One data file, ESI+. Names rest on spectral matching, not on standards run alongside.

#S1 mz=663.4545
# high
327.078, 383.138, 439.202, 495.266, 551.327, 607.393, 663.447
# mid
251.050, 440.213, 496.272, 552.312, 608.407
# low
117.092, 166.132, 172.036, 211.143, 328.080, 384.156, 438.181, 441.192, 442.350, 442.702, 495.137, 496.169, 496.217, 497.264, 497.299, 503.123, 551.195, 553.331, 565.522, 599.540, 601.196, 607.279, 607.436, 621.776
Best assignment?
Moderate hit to Tris(2,4-di-tert-butylphenyl)phosphate, CC(C)(C)c1ccc(OP(=O)(Oc2ccc(C(C)(C)C)cc2C(C)(C)C)Oc2ccc(C(C)(C)C)cc2C(C)(C)C)c(C(C)(C)C)c1; C42H63O4P as [M+H]+. The formula is firmer than the structure. Belongs to Organic phosphoric acids and derivatives. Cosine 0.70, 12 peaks. It comes off at 9.0 min.
Peak formulas, by exact mass: 383.138 C22H24O4P+ | 439.202 C26H32O4P+ | 495.266 C30H40O4P+ | 551.327 C34H48O4P+ | 607.393 C38H56O4P+ (loss of C4H8) | 663.447 C42H64O4P+ precursor

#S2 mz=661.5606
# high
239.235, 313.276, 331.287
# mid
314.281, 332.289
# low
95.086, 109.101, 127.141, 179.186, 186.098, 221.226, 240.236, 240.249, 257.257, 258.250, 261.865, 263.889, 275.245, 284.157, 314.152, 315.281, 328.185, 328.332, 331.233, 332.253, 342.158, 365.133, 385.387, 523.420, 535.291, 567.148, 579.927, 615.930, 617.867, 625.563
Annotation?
Ion formula C38H77O8+; adduct and structure open. Likely class: Glycerolipids. (p = 1.00). It comes off at 7.2 min.
Peak formulas, by exact mass: 95.086 C7H11+ | 109.101 C8H13+ | 221.226 C16H29+ | 239.235 C16H31O+ | 313.276 C19H37O3+ | 331.287 C19H39O4+ | 523.420 C28H59O8+

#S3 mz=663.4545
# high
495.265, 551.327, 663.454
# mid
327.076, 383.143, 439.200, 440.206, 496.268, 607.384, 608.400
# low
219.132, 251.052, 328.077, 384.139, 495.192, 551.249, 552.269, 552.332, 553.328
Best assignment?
Tentative: Tris(2,4-di-tert-butylphenyl)phosphate (C42H63O4P, [M+H]+), CC(C)(C)c1ccc(OP(=O)(Oc2ccc(C(C)(C)C)cc2C(C)(C)C)Oc2ccc(C(C)(C)C)cc2C(C)(C)C)c(C(C)(C)C)c1, or a close isomer. (Organic acids and derivatives > Organic phosphoric acids and derivatives). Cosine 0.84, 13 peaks. It comes off at 9.0 min.
Peak formulas, by exact mass: 327.076 C18H16O4P+ | 383.143 C22H24O4P+ | 439.200 C26H32O4P+ | 495.265 C30H40O4P+ | 551.327 C34H48O4P+ | 663.454 C42H64O4P+ precursor

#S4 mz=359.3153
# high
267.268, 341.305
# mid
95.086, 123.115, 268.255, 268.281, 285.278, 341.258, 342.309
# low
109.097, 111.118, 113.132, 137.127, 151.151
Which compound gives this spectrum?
Ion formula C21H43O4+; adduct and structure open. Likely class: Glycerolipids. (p = 1.00). It comes off at 7.9 min.
Peak formulas, by exact mass: 95.086 C7H11+ | 111.118 C8H15+ | 113.132 C8H17+ | 123.115 C9H15+ | 267.268 C18H35O+ (loss of C3H8O3) | 285.278 C18H37O2+ (loss of C3H6O2) | 341.305 C21H41O3+ (loss of H2O)

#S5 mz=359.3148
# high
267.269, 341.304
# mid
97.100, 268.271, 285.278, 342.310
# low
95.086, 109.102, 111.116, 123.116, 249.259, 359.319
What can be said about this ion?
Ion formula C21H43O4+; adduct and structure open. Likely class: Glycerolipids. (p = 1.00). It comes off at 7.8 min.
Peak formulas, by exact mass: 95.086 C7H11+ | 97.100 C7H13+ | 109.102 C8H13+ | 111.116 C8H15+ | 123.116 C9H15+ | 249.259 C18H33+ | 267.269 C18H35O+ (loss of C3H8O3) | 285.278 C18H37O2+ (loss of C3H6O2) | 341.304 C21H41O3+ (loss of H2O) | 359.319 C21H43O4+ precursor

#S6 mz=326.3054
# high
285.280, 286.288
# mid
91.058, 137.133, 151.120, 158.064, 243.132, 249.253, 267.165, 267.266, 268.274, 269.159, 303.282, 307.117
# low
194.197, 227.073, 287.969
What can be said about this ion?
Ion formula C20H40NO2+; adduct and structure open. (p = 0.93). It comes off at 1.3 min.
Peak formulas, by exact mass: 137.133 C10H17+ | 267.266 C18H35O+ (loss of C2H5NO) | 285.280 C18H37O2+ (loss of C2H3N)

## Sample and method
Instrument: maXis
Study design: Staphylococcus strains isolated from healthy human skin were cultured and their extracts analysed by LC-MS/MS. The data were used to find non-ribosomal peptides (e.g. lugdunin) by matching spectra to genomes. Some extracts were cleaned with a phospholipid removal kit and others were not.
Run type: blank
Study: Staphylococcus healthy skin isolates
